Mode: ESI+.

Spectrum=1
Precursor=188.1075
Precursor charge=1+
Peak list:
51.0086   3;
91.0544   33 <C7H7+>;
94.0290   3 <C5H4NO+>;
94.0652   4 <C6H8N+>;
96.0440   8 <C5H6NO+>;
105.0697   11 <C8H9+>;
107.0850   4 <C8H11+>;
110.0598   11 <C6H8NO+>;
111.0802   12 <C7H11O+>;
125.0959   11;
126.0998   5;
131.0492   11 <C9H7O+>;
147.0550   5;
153.0905   5;
160.1122   5 <C11H14N+>;
161.1070   6;
171.0797   5;
172.0766   5 <C11H10NO+>;
188.1068   100 <precursor>
Call: Composition C12H14NO+; not identified further. Retention 3.5 min.

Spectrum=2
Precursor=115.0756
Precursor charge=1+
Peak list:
55.0548   25 <C4H7+>;
57.0340   39 <C3H5O+>;
59.0496   10 <C3H7O+>;
69.0703   25 <C5H9+>;
70.0656   8;
71.0295   11;
72.0451   4;
72.0811   19;
73.0651   7 <C4H9O+>;
75.0443   16 <C3H7O2+>;
79.0544   12 <C6H7+>;
86.0602   9;
97.0649   100 <C6H9O+>;
115.0755   29 <precursor>
Call: Composition C6H11O2+; not identified further. Retention 3.5 min.

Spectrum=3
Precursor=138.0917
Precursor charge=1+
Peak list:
81.1113   1;
82.0654   15 <C5H8N+>;
95.0857   2 <C7H11+>;
97.0647   3 <C6H9O+>;
105.1105   2;
109.1017   3;
110.0968   8 <C7H12N+>;
123.0681   2 <C7H9NO+•>;
133.1620   2;
138.0918   100 <precursor>
Call: Composition C8H12NO+; not identified further. Retention 3.5 min.

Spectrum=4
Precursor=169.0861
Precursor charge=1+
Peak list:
52.9946   4;
55.0548   6 <C4H7+>;
61.9132   5;
70.0654   7;
81.0700   42 <C6H9+>;
84.0809   8;
95.0854   10 <C7H11+>;
98.0600   15;
109.0650   100 <C7H9O+>;
109.1011   6;
111.0442   30 <C6H7O2+>;
112.0759   12;
123.0807   56 <C8H11O+>;
126.0915   8;
127.0754   15 <C7H11O2+>;
169.0862   18 <precursor>
Call: Composition C9H13O3+; not identified further. Retention 3.5 min.

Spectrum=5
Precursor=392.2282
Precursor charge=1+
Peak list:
55.0548   10 <C4H7+>;
57.0703   11 <C4H9+>;
69.0703   8 <C5H9+>;
70.0656   15;
71.0496   10 <C4H7O+>;
71.0859   19 <C5H11+>;
83.0857   8 <C6H11+>;
86.0965   11;
93.0705   9 <C7H9+>;
95.0857   14 <C7H11+>;
97.0650   71 <C6H9O+>;
99.0442   51 <C5H7O2+>;
99.0806   10 <C6H11O+>;
101.0599   37 <C5H9O2+>;
109.0650   18 <C7H9O+>;
111.0441   8 <C6H7O2+>;
111.0808   22 <C7H11O+>;
113.0601   33 <C6H9O2+>;
115.0757   26 <C6H11O2+>;
123.0804   33 <C8H11O+>;
125.0602   12 <C7H9O2+>;
127.0754   9 <C7H11O2+>;
131.0708   9 <C6H11O3+>;
135.0807   8 <C9H11O+>;
137.0966   9 <C9H13O+>;
149.0237   100 <C8H5O3+>;
150.0271   12;
169.0857   14 <C9H13O3+>
Call: Ion C18H34NO8+, likely [M+NH4]+ of C18H30O8; structure open. Retention 3.5 min.

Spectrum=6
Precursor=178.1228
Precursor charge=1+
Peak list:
70.9867   3;
72.0811   4 <C4H10N+>;
73.0289   5;
86.0966   6 <C5H12N+>;
91.9134   3;
93.0698   4 <C7H9+>;
94.0290   3 <C5H4NO+>;
95.0603   4;
98.0602   13 <C5H8NO+>;
105.0700   4 <C8H9+>;
108.0807   4 <C7H10N+>;
112.0757   9 <C6H10NO+>;
119.0606   9;
120.0819   4 <C8H10N+>;
121.1016   10 <C9H13+>;
133.1016   5 <C10H13+>;
134.0974   4 <C9H12N+>;
136.0756   4 <C8H10NO+>;
136.1128   6 <C9H14N+>;
137.0714   7;
137.0964   14 <C9H13O+>;
138.0915   4 <C8H12NO+>;
151.1234   7;
161.0961   7 <C11H13O+>;
161.1078   13;
162.0909   6 <C10H12NO+>;
178.1230   100 <precursor>
Call: Composition C11H16NO+; not identified further. Retention 3.5 min.

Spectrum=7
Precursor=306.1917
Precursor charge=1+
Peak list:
55.0548   3;
57.0340   4;
59.0497   9 <C3H7O+>;
65.0391   3;
67.0546   9 <C5H7+>;
69.0703   11 <C5H9+>;
70.0656   6;
71.0495   4 <C4H7O+>;
79.0542   5 <C6H7+>;
81.0697   4;
85.0649   3;
91.0539   2;
93.0703   3;
95.0859   2;
97.0650   26 <C6H9O+>;
98.0362   5;
99.0441   8 <C5H7O2+>;
101.0598   11 <C5H9O2+>;
111.0807   13 <C7H11O+>;
113.0599   100 <C6H9O2+>;
115.0752   3;
160.0721   3;
165.1029   4;
238.8140   2;
306.1951   4 <precursor>
Call: Ion C14H28NO6+, likely [M+NH4]+ of C14H24O6; structure open. Retention 3.6 min.

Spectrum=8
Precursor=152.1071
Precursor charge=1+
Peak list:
55.0548   16 <C4H7+>;
58.0656   38 <C3H8N+>;
59.0733   25;
67.0547   30 <C5H7+>;
69.0703   37 <C5H9+>;
72.0810   26 <C4H10N+>;
81.0700   14 <C6H9+>;
93.0699   45 <C7H9+>;
94.0737   13;
95.0490   23 <C6H7O+>;
95.0856   100 <C7H11+>;
96.0445   35 <C5H6NO+>;
97.0479   38;
97.0648   34 <C6H9O+>;
98.0599   63 <C5H8NO+>;
107.0854   20 <C8H11+>;
109.0652   15 <C7H9O+>;
109.1015   86 <C8H13+>;
111.0806   78 <C7H11O+>;
112.0760   23 <C6H10NO+>;
112.0837   14;
112.1126   19;
112.1504   13;
121.1014   13;
126.1282   14;
135.1170   27;
136.0759   20 <C8H10NO+>;
137.0967   41
Call: Composition C9H14NO+; not identified further. Retention 3.6 min.

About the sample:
Organism or sample type: Homo sapiens
Instrument: Q Exactive
Preparation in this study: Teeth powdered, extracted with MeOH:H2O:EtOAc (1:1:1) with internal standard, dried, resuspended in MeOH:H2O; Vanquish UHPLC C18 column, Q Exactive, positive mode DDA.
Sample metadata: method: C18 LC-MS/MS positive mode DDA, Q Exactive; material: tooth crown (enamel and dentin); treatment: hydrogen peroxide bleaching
Title: phase 3 300 human teeth samples
